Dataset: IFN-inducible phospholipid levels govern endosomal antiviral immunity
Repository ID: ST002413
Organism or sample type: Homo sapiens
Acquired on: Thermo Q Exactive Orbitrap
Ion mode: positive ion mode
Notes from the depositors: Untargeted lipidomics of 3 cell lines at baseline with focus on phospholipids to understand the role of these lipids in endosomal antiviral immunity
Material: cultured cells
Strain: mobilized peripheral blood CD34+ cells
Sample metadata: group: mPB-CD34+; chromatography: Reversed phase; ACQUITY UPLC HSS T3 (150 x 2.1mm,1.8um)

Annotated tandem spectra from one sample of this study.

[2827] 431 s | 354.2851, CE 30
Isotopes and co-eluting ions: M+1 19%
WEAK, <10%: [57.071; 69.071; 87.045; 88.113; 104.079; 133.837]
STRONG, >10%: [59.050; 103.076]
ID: C17H40NO6+; most likely C17H36O6 as [M+NH4]+. No structure assigned. Class: Organooxygen compounds. (p = 0.92).
Peak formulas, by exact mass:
- 103.076 = C5H11O2+
- 87.045 = C4H7O2+
- 69.071 = C5H9+
- 59.050 = C3H7O+
- 57.071 = C4H9+
Possible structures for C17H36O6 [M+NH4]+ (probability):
- CCCCOCCOCCOCOCCOCCOCCCC (0.40)
- other (0.60)

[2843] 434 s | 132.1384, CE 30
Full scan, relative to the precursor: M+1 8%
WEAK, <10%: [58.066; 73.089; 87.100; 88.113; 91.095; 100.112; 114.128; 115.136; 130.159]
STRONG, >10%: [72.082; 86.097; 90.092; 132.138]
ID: Composition C7H18NO+; not identified further. Class: Organonitrogen compounds. (p = 1.00).
Peak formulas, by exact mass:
- 132.138 = C7H18NO+ precursor
- 114.128 = C7H16N+ (H2O lost)
- 100.112 = C6H14N+ (CH4O lost)
- 90.092 = C4H12NO+ (C3H6 lost)
- 88.113 = C5H14N+ (C2H4O lost)
- 86.097 = C5H12N+ (C2H6O lost)
- 72.082 = C4H10N+ (C3H8O lost)
- 58.066 = C3H8N+ (C4H10O lost)

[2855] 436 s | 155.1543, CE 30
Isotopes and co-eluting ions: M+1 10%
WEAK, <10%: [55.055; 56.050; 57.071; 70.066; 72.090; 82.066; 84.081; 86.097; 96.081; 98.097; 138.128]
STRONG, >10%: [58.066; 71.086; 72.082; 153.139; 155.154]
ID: Composition C9H19N2+; not identified further. (p = 0.98).
Peak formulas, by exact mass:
- 155.154 = C9H19N2+ precursor
- 138.128 = C9H16N+ (NH3 lost)
- 98.097 = C6H12N+ (C3H7N lost)
- 96.081 = C6H10N+ (C3H9N lost)
- 86.097 = C5H12N+ (C4H7N lost)
- 84.081 = C5H10N+ (C4H9N lost)
- 72.082 = C4H10N+ (C5H9N lost)
- 71.086 = C5H11+ (C4H8N2 lost)
- 70.066 = C4H8N+ (C5H11N lost)
- 58.066 = C3H8N+ (C6H11N lost)
- 57.071 = C4H9+ (C5H10N2 lost)

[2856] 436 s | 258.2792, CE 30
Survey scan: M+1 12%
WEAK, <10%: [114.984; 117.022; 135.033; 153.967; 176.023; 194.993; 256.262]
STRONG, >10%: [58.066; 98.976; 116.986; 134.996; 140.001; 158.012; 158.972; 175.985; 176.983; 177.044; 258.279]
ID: No annotation.

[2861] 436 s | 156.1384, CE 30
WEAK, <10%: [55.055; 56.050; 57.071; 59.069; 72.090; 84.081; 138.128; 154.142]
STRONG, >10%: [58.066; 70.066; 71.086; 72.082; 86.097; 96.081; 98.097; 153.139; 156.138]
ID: C9H18NO+; most likely C9H17NO as [M+H]+. No structure assigned. (p = 0.92).
Peak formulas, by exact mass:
- 156.138 = C9H18NO+ precursor
- 138.128 = C9H16N+ (H2O lost)
- 98.097 = C6H12N+ (C3H6O lost)
- 96.081 = C6H10N+ (C3H8O lost)
- 86.097 = C5H12N+ (C4H6O lost)
- 84.081 = C5H10N+ (C4H8O lost)
- 72.082 = C4H10N+ (C5H8O lost)
- 71.086 = C5H11+ (C4H7NO lost)
- 70.066 = C4H8N+ (C5H10O lost)
- 58.066 = C3H8N+ (C6H10O lost)
- 57.071 = C4H9+ (C5H9NO lost)
- 56.050 = C3H6N+

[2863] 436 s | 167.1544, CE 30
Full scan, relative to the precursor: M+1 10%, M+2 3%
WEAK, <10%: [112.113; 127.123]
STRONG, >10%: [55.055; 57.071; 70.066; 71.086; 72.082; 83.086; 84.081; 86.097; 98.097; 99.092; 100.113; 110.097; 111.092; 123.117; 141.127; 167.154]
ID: Composition C10H19N2+; not identified further. (p = 0.93).
Peak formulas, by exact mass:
- 167.154 = C10H19N2+ precursor
- 127.123 = C7H15N2+ (C3H4 lost)
- 123.117 = C9H15+ (CH4N2 lost)
- 112.113 = C7H14N+ (C3H5N lost)
- 111.092 = C6H11N2+ (C4H8 lost)
- 110.097 = C7H12N+ (C3H7N lost)
- 100.113 = C6H14N+ (C4H5N lost)
- 99.092 = C5H11N2+ (C5H8 lost)
- 98.097 = C6H12N+ (C4H7N lost)
- 86.097 = C5H12N+ (C5H7N lost)
- 84.081 = C5H10N+ (C5H9N lost)
- 83.086 = C6H11+ (C4H8N2 lost)
- 72.082 = C4H10N+ (C6H9N lost)
- 71.086 = C5H11+ (C5H8N2 lost)
- 70.066 = C4H8N+ (C6H11N lost)
- 57.071 = C4H9+
- 55.055 = C4H7+

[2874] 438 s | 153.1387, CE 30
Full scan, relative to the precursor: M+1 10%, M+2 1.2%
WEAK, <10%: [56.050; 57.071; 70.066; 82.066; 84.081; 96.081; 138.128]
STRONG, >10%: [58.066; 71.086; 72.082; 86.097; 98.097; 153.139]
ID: Composition C9H17N2+; not identified further. (p = 0.99).
Peak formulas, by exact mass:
- 153.139 = C9H17N2+ precursor
- 98.097 = C6H12N+ (C3H5N lost)
- 96.081 = C6H10N+ (C3H7N lost)
- 86.097 = C5H12N+ (C4H5N lost)
- 84.081 = C5H10N+ (C4H7N lost)
- 72.082 = C4H10N+ (C5H7N lost)
- 71.086 = C5H11+ (C4H6N2 lost)
- 70.066 = C4H8N+ (C5H9N lost)
- 58.066 = C3H8N+ (C6H9N lost)
- 57.071 = C4H9+ (C5H8N2 lost)

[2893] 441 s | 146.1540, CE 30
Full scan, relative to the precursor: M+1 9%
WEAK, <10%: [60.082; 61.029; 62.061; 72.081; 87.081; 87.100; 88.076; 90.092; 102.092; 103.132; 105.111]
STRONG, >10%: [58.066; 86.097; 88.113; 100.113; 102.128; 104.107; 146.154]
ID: Composition C8H20NO+; not identified further. Class: Organonitrogen compounds. (p = 0.93).
Peak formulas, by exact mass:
- 146.154 = C8H20NO+ precursor
- 104.107 = C5H14NO+ (C3H6 lost)
- 102.128 = C6H16N+ (C2H4O lost)
- 102.092 = C5H12NO+ (C3H8 lost)
- 100.113 = C6H14N+ (C2H6O lost)
- 88.113 = C5H14N+ (C3H6O lost)
- 88.076 = C4H10NO+ (C4H10 lost)
- 87.081 = C5H11O+ (C3H9N lost)
- 86.097 = C5H12N+ (C3H8O lost)
- 72.081 = C4H10N+ (C4H10O lost)
- 62.061 = C2H8NO+ (C6H12 lost)
- 60.082 = C3H10N+ (C5H10O lost)
- 58.066 = C3H8N+ (C5H12O lost)

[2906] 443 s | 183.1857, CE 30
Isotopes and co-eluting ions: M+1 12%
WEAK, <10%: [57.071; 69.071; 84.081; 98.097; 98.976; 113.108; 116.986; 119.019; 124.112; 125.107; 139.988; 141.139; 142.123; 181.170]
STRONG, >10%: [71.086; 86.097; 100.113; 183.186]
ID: Composition C11H23N2+; not identified further. (p = 0.99).
Peak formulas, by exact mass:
- 183.186 = C11H23N2+ precursor
- 141.139 = C8H17N2+ (C3H6 lost)
- 125.107 = C7H13N2+ (C4H10 lost)
- 124.112 = C8H14N+ (C3H9N lost)
- 113.108 = C6H13N2+ (C5H10 lost)
- 100.113 = C6H14N+ (C5H9N lost)
- 98.097 = C6H12N+ (C5H11N lost)
- 86.097 = C5H12N+ (C6H11N lost)
- 84.081 = C5H10N+ (C6H13N lost)
- 71.086 = C5H11+
- 69.071 = C5H9+
- 57.071 = C4H9+

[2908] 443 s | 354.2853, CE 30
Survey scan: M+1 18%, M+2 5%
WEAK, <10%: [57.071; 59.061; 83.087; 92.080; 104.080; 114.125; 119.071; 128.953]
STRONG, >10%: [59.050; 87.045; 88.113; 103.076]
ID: C17H40NO6+; most likely C17H36O6 as [M+NH4]+. No structure assigned. Class: Organooxygen compounds. (p = 0.91).
Peak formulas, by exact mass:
- 119.071 = C5H11O3+
- 103.076 = C5H11O2+
- 87.045 = C4H7O2+
- 83.087 = C6H11+
- 59.050 = C3H7O+
- 57.071 = C4H9+
Possible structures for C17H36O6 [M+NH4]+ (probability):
- CCCCOCCOCCOCOCCOCCOCCCC (0.40)
- other (0.60)

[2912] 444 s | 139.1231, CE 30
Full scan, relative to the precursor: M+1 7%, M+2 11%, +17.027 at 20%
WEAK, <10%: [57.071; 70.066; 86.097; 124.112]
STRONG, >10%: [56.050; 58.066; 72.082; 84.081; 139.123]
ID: Composition C8H15N2+; not identified further. (p = 1.00).
Peak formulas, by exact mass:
- 139.123 = C8H15N2+ precursor
- 86.097 = C5H12N+ (C3H3N lost)
- 84.081 = C5H10N+ (C3H5N lost)
- 72.082 = C4H10N+ (C4H5N lost)
- 70.066 = C4H8N+ (C4H7N lost)
- 58.066 = C3H8N+ (C5H7N lost)
- 57.071 = C4H9+ (C4H6N2 lost)
- 56.050 = C3H6N+ (C5H9N lost)

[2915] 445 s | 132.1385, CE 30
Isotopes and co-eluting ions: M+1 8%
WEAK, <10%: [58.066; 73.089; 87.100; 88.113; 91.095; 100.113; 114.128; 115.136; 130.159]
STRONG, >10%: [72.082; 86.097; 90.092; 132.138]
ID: Composition C7H18NO+; not identified further. Class: Organonitrogen compounds. (p = 1.00).
Peak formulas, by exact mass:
- 132.138 = C7H18NO+ precursor
- 114.128 = C7H16N+ (H2O lost)
- 100.113 = C6H14N+ (CH4O lost)
- 90.092 = C4H12NO+ (C3H6 lost)
- 88.113 = C5H14N+ (C2H4O lost)
- 86.097 = C5H12N+ (C2H6O lost)
- 72.082 = C4H10N+ (C3H8O lost)
- 58.066 = C3H8N+ (C4H10O lost)

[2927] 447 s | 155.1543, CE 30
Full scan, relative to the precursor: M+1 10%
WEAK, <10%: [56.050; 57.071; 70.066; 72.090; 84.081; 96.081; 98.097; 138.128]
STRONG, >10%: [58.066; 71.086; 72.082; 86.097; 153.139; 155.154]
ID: Composition C9H19N2+; not identified further. (p = 0.98).
Peak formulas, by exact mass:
- 155.154 = C9H19N2+ precursor
- 138.128 = C9H16N+ (NH3 lost)
- 98.097 = C6H12N+ (C3H7N lost)
- 96.081 = C6H10N+ (C3H9N lost)
- 86.097 = C5H12N+ (C4H7N lost)
- 84.081 = C5H10N+ (C4H9N lost)
- 72.082 = C4H10N+ (C5H9N lost)
- 71.086 = C5H11+ (C4H8N2 lost)
- 70.066 = C4H8N+ (C5H11N lost)
- 58.066 = C3H8N+ (C6H11N lost)
- 57.071 = C4H9+ (C5H10N2 lost)
- 56.050 = C3H6N+ (C6H13N lost)

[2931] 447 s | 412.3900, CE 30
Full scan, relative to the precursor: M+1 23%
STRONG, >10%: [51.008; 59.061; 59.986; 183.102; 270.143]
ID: Not annotated.

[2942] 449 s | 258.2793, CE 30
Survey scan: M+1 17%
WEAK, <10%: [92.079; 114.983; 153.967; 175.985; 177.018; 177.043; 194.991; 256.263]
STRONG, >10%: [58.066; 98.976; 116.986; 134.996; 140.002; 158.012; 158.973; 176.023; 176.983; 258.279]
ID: Unassigned.

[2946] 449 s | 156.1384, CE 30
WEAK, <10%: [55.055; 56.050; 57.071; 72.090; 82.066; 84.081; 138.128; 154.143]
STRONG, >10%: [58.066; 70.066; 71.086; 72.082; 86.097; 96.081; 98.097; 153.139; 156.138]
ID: C9H18NO+; most likely C9H17NO as [M+H]+. No structure assigned. (p = 0.92).
Peak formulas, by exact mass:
- 156.138 = C9H18NO+ precursor
- 138.128 = C9H16N+ (H2O lost)
- 98.097 = C6H12N+ (C3H6O lost)
- 96.081 = C6H10N+ (C3H8O lost)
- 86.097 = C5H12N+ (C4H6O lost)
- 84.081 = C5H10N+ (C4H8O lost)
- 82.066 = C5H8N+ (C4H10O lost)
- 72.082 = C4H10N+ (C5H8O lost)
- 71.086 = C5H11+ (C4H7NO lost)
- 70.066 = C4H8N+ (C5H10O lost)
- 58.066 = C3H8N+ (C6H10O lost)
- 57.071 = C4H9+ (C5H9NO lost)
- 56.050 = C3H6N+

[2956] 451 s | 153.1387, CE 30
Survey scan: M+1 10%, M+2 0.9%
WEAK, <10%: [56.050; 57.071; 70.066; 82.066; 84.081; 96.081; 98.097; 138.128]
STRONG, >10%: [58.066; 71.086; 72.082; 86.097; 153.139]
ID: Composition C9H17N2+; not identified further. (p = 0.99).
Peak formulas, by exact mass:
- 153.139 = C9H17N2+ precursor
- 98.097 = C6H12N+ (C3H5N lost)
- 96.081 = C6H10N+ (C3H7N lost)
- 86.097 = C5H12N+ (C4H5N lost)
- 84.081 = C5H10N+ (C4H7N lost)
- 72.082 = C4H10N+ (C5H7N lost)
- 71.086 = C5H11+ (C4H6N2 lost)
- 70.066 = C4H8N+ (C5H9N lost)
- 58.066 = C3H8N+ (C6H9N lost)
- 57.071 = C4H9+ (C5H8N2 lost)

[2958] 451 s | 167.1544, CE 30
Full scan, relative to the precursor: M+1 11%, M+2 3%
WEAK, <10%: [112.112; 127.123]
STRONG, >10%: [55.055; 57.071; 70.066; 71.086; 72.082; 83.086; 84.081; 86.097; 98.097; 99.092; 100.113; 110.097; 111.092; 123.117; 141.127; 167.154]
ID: Composition C10H19N2+; not identified further. (p = 0.93).
Peak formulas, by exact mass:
- 167.154 = C10H19N2+ precursor
- 127.123 = C7H15N2+ (C3H4 lost)
- 123.117 = C9H15+ (CH4N2 lost)
- 112.112 = C7H14N+ (C3H5N lost)
- 111.092 = C6H11N2+ (C4H8 lost)
- 110.097 = C7H12N+ (C3H7N lost)
- 100.113 = C6H14N+ (C4H5N lost)
- 99.092 = C5H11N2+ (C5H8 lost)
- 98.097 = C6H12N+ (C4H7N lost)
- 86.097 = C5H12N+ (C5H7N lost)
- 84.081 = C5H10N+ (C5H9N lost)
- 83.086 = C6H11+ (C4H8N2 lost)
- 72.082 = C4H10N+ (C6H9N lost)
- 71.086 = C5H11+ (C5H8N2 lost)
- 70.066 = C4H8N+ (C6H11N lost)
- 57.071 = C4H9+
- 55.055 = C4H7+

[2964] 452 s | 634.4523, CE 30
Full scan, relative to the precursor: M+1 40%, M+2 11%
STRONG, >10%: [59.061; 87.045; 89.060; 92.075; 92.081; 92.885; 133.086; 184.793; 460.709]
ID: [M+NH4]+ of C33H60O10: Nonoxynol-9, CCCCCCCCCc1ccc(OCCOCCOCCOCCOCCOCCOCCOCCOCCO)cc1, or an isomer much like it. Class: Phenol ethers. (p = 0.92).
Peak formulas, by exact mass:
- 133.086 = C6H13O3+
- 89.060 = C4H9O2+
- 87.045 = C4H7O2+
Possible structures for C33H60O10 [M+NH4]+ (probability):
- Nonoxynol-9, CCCCCCCCCc1ccc(OCCOCCOCCOCCOCCOCCOCCOCCOCCO)cc1 (0.42)
- other (0.58)

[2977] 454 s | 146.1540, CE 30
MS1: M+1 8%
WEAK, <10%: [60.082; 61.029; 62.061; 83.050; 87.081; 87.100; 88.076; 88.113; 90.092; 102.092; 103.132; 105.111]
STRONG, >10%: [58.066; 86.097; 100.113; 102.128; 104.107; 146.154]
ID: Composition C8H20NO+; not identified further. Class: Organonitrogen compounds. (p = 0.93).
Peak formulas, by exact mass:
- 146.154 = C8H20NO+ precursor
- 104.107 = C5H14NO+ (C3H6 lost)
- 102.128 = C6H16N+ (C2H4O lost)
- 102.092 = C5H12NO+ (C3H8 lost)
- 100.113 = C6H14N+ (C2H6O lost)
- 90.092 = C4H12NO+ (C4H8 lost)
- 88.113 = C5H14N+ (C3H6O lost)
- 88.076 = C4H10NO+ (C4H10 lost)
- 87.081 = C5H11O+ (C3H9N lost)
- 86.097 = C5H12N+ (C3H8O lost)
- 62.061 = C2H8NO+ (C6H12 lost)
- 60.082 = C3H10N+ (C5H10O lost)
- 58.066 = C3H8N+ (C5H12O lost)

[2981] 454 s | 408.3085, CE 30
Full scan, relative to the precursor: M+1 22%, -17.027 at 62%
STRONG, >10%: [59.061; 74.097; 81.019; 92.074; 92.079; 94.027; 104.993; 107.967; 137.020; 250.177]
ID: Unknown.

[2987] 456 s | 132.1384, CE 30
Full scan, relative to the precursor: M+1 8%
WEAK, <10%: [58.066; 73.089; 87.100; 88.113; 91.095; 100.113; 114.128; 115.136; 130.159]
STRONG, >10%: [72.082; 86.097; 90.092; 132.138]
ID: Composition C7H18NO+; not identified further. Class: Organonitrogen compounds. (p = 1.00).
Peak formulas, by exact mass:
- 132.138 = C7H18NO+ precursor
- 114.128 = C7H16N+ (H2O lost)
- 100.113 = C6H14N+ (CH4O lost)
- 90.092 = C4H12NO+ (C3H6 lost)
- 88.113 = C5H14N+ (C2H4O lost)
- 86.097 = C5H12N+ (C2H6O lost)
- 72.082 = C4H10N+ (C3H8O lost)
- 58.066 = C3H8N+ (C4H10O lost)

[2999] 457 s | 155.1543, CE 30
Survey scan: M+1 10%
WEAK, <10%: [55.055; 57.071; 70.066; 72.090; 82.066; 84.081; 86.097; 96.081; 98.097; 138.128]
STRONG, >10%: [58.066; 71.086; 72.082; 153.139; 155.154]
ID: Composition C9H19N2+; not identified further. (p = 0.98).
Peak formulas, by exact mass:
- 155.154 = C9H19N2+ precursor
- 138.128 = C9H16N+ (NH3 lost)
- 98.097 = C6H12N+ (C3H7N lost)
- 96.081 = C6H10N+ (C3H9N lost)
- 86.097 = C5H12N+ (C4H7N lost)
- 84.081 = C5H10N+ (C4H9N lost)
- 72.082 = C4H10N+ (C5H9N lost)
- 71.086 = C5H11+ (C4H8N2 lost)
- 70.066 = C4H8N+ (C5H11N lost)
- 58.066 = C3H8N+ (C6H11N lost)
- 57.071 = C4H9+ (C5H10N2 lost)

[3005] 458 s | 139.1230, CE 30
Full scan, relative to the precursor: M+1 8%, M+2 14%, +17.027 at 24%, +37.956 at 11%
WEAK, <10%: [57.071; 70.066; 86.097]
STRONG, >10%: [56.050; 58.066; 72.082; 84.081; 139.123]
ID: Composition C8H15N2+; not identified further. (p = 1.00).
Peak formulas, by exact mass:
- 139.123 = C8H15N2+ precursor
- 86.097 = C5H12N+ (C3H3N lost)
- 84.081 = C5H10N+ (C3H5N lost)
- 72.082 = C4H10N+ (C4H5N lost)
- 70.066 = C4H8N+ (C4H7N lost)
- 58.066 = C3H8N+ (C5H7N lost)
- 57.071 = C4H9+ (C4H6N2 lost)
- 56.050 = C3H6N+ (C5H9N lost)

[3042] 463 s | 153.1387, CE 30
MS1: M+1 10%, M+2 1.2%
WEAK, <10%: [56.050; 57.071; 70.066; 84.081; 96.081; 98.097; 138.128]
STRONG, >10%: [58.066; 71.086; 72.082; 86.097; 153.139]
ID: Composition C9H17N2+; not identified further. (p = 0.99).
Peak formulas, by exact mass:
- 153.139 = C9H17N2+ precursor
- 98.097 = C6H12N+ (C3H5N lost)
- 96.081 = C6H10N+ (C3H7N lost)
- 86.097 = C5H12N+ (C4H5N lost)
- 84.081 = C5H10N+ (C4H7N lost)
- 72.082 = C4H10N+ (C5H7N lost)
- 71.086 = C5H11+ (C4H6N2 lost)
- 70.066 = C4H8N+ (C5H9N lost)
- 58.066 = C3H8N+ (C6H9N lost)
- 57.071 = C4H9+ (C5H8N2 lost)

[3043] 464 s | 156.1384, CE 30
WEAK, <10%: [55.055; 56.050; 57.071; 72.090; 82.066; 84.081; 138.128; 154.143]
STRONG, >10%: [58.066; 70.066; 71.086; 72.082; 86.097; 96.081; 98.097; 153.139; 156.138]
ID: C9H18NO+; most likely C9H17NO as [M+H]+. No structure assigned. (p = 0.92).
Peak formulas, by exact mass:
- 156.138 = C9H18NO+ precursor
- 138.128 = C9H16N+ (H2O lost)
- 98.097 = C6H12N+ (C3H6O lost)
- 96.081 = C6H10N+ (C3H8O lost)
- 86.097 = C5H12N+ (C4H6O lost)
- 84.081 = C5H10N+ (C4H8O lost)
- 72.082 = C4H10N+ (C5H8O lost)
- 71.086 = C5H11+ (C4H7NO lost)
- 70.066 = C4H8N+ (C5H10O lost)
- 58.066 = C3H8N+ (C6H10O lost)
- 57.071 = C4H9+ (C5H9NO lost)

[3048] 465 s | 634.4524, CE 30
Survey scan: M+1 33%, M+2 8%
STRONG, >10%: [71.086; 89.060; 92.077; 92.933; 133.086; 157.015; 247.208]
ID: [M+NH4]+ of C33H60O10: Nonoxynol-9, CCCCCCCCCc1ccc(OCCOCCOCCOCCOCCOCCOCCOCCOCCO)cc1, or an isomer much like it. Class: Phenol ethers. (p = 0.91).
Peak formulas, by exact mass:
- 133.086 = C6H13O3+
- 89.060 = C4H9O2+
- 71.086 = C5H11+
Possible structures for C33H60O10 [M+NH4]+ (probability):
- Nonoxynol-9, CCCCCCCCCc1ccc(OCCOCCOCCOCCOCCOCCOCCOCCOCCO)cc1 (0.34)
- CCCCCCCCCc1ccccc1OCCOCCOCCOCCOCCOCCOCCOCCOCCO (0.03)
- other (0.63)

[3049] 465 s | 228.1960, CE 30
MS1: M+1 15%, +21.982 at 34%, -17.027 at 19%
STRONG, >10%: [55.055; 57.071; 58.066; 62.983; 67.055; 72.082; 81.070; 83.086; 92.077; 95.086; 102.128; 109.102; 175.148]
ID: Composition C13H26NO2+; not identified further. (p = 1.00).
Peak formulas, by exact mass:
- 175.148 = C13H19+ (2 H2O + NH3 lost)
- 109.102 = C8H13+
- 102.128 = C6H16N+
- 95.086 = C7H11+
- 83.086 = C6H11+
- 81.070 = C6H9+
- 72.082 = C4H10N+
- 67.055 = C5H7+
- 58.066 = C3H8N+
- 57.071 = C4H9+
- 55.055 = C4H7+

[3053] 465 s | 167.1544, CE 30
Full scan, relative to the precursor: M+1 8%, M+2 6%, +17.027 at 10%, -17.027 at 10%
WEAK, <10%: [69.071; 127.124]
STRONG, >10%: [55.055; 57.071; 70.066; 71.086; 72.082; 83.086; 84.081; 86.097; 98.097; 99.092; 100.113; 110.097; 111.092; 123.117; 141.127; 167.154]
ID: Composition C10H19N2+; not identified further. (p = 0.93).
Peak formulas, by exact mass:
- 167.154 = C10H19N2+ precursor
- 127.124 = C7H15N2+ (C3H4 lost)
- 123.117 = C9H15+ (CH4N2 lost)
- 111.092 = C6H11N2+ (C4H8 lost)
- 110.097 = C7H12N+ (C3H7N lost)
- 100.113 = C6H14N+ (C4H5N lost)
- 99.092 = C5H11N2+ (C5H8 lost)
- 98.097 = C6H12N+ (C4H7N lost)
- 86.097 = C5H12N+ (C5H7N lost)
- 84.081 = C5H10N+ (C5H9N lost)
- 83.086 = C6H11+ (C4H8N2 lost)
- 72.082 = C4H10N+ (C6H9N lost)
- 71.086 = C5H11+ (C5H8N2 lost)
- 70.066 = C4H8N+ (C6H11N lost)
- 69.071 = C5H9+ (C5H10N2 lost)
- 57.071 = C4H9+
- 55.055 = C4H7+
